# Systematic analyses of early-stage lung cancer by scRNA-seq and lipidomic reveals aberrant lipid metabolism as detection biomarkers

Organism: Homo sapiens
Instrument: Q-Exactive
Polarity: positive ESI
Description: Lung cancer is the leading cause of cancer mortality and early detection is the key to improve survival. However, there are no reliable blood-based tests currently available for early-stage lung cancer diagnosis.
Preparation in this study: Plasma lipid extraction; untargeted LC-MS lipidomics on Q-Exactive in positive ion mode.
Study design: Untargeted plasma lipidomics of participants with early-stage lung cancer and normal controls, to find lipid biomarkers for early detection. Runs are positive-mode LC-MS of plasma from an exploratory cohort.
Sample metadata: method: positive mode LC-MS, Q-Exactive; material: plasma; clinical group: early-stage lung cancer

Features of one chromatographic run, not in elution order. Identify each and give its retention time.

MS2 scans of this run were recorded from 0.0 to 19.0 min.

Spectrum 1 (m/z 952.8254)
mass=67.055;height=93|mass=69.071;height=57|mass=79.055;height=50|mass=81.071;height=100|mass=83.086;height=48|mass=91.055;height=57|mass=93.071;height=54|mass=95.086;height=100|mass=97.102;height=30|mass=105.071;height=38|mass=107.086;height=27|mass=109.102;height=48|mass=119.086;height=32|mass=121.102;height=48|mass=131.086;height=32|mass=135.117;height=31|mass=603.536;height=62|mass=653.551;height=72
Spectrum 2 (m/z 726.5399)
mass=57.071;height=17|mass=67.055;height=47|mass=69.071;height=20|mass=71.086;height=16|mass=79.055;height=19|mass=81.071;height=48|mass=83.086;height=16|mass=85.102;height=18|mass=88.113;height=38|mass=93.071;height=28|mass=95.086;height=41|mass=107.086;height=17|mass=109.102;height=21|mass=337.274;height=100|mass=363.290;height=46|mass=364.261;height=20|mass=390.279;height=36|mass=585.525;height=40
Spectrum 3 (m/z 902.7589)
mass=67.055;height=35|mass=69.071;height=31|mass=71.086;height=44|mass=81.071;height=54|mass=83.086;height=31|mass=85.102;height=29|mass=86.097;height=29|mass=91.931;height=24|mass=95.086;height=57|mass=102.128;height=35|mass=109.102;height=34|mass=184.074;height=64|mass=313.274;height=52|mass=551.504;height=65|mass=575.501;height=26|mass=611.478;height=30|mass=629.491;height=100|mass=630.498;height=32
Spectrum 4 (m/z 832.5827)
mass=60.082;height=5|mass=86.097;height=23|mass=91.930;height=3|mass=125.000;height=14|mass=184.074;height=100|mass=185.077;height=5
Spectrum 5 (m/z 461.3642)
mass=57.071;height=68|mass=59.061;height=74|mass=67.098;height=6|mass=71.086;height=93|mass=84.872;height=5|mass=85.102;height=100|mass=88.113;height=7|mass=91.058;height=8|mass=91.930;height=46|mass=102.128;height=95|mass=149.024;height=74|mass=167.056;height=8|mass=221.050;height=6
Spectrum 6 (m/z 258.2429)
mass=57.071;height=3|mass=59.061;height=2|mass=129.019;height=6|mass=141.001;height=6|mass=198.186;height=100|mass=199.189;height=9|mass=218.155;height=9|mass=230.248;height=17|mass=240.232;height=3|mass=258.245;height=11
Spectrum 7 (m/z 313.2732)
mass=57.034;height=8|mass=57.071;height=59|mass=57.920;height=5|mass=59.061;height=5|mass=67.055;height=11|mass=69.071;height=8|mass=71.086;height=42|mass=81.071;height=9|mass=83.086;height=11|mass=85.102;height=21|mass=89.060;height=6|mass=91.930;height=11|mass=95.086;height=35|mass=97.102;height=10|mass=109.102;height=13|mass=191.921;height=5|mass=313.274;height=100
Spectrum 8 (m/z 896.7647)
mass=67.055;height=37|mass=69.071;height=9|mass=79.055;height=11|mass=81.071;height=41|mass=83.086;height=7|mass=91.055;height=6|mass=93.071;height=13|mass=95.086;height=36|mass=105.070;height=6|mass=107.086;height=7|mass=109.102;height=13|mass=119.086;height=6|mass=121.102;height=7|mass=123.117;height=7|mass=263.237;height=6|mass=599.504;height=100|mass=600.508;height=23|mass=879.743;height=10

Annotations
1 (952.8254): Tentative composition C61H110NO6+. RT 16.6 min.
Peaks:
67.055 C5H7+
69.071 C5H9+
79.055 C6H7+
81.071 C6H9+
83.086 C6H11+
91.055 C7H7+
93.071 C7H9+
95.086 C7H11+
97.102 C7H13+
105.071 C8H9+
107.086 C8H11+
109.102 C8H13+
119.086 C9H11+
121.102 C9H13+
131.086 C10H11+
135.117 C10H15+
603.536 C39H71O4+
653.551 C43H73O4+
2 (726.5399): The ion is C41H77NO7P+. Confidence 1.00. RT 13.1 min.
Peaks:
57.071 C4H9+
67.055 C5H7+
69.071 C5H9+
71.086 C5H11+
79.055 C6H7+
81.071 C6H9+
83.086 C6H11+
85.102 C6H13+
88.113 C5H14N+
93.071 C7H9+
95.086 C7H11+
107.086 C8H11+
109.102 C8H13+
337.274 C21H37O3+
363.290 C23H39O3+
364.261 C18H39NO4P+
585.525 C39H69O3+
3 (902.7589): Lipid: PC 44:0 (C52H104NO8P, [M+H]+). RT 15.4 min.
Peaks:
67.055 C5H7+
69.071 C5H9+
71.086 C5H11+
81.071 C6H9+
83.086 C6H11+
85.102 C6H13+
86.097 C5H12N+
95.086 C7H11+
102.128 C6H16N+
109.102 C8H13+
313.274 C19H37O3+
551.504 C35H67O4+
629.491 C36H70O6P+
4 (832.5827): The ion is C46H84NNaO8P+. This ion alone may not settle the call. Confidence 0.95. RT 12.1 min.
Peaks:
60.082 C3H10N+
86.097 C5H12N+
5 (461.3642): The ion is C29H49O4+. RT 13.5 min.
Peaks:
57.071 C4H9+
71.086 C5H11+
85.102 C6H13+
149.024 C8H5O3+
6 (258.2429): Likely formula C15H31NO2 ([M+H]+, ion C15H32NO2+). Confidence 0.96. RT 3.4 min.
Peaks:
198.186 C12H24NO+ loss of C3H8O
230.248 C14H32NO+ loss of CO
258.245 C15H32NO2+ precursor
7 (313.2732): [M+H-H2O]+ of MG 16:0, C19H38O4. Confidence 0.90. RT 5.3 min.
Peaks:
57.034 C3H5O+
57.071 C4H9+
67.055 C5H7+
69.071 C5H9+
71.086 C5H11+
81.071 C6H9+
83.086 C6H11+
85.102 C6H13+
95.086 C7H11+
97.102 C7H13+
109.102 C8H13+
313.274 C19H37O3+ precursor
8 (896.7647): Likely formula C57H98O6 ([M+NH4]+, ion C57H102NO6+). Confidence 0.97. RT 15.9 min.
Peaks:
67.055 C5H7+
69.071 C5H9+
79.055 C6H7+
81.071 C6H9+
83.086 C6H11+
91.055 C7H7+
93.071 C7H9+
95.086 C7H11+
105.070 C8H9+
107.086 C8H11+
109.102 C8H13+
119.086 C9H11+
121.102 C9H13+
123.117 C9H15+
263.237 C18H31O+
599.504 C39H67O4+
879.743 C57H99O6+ loss of NH3
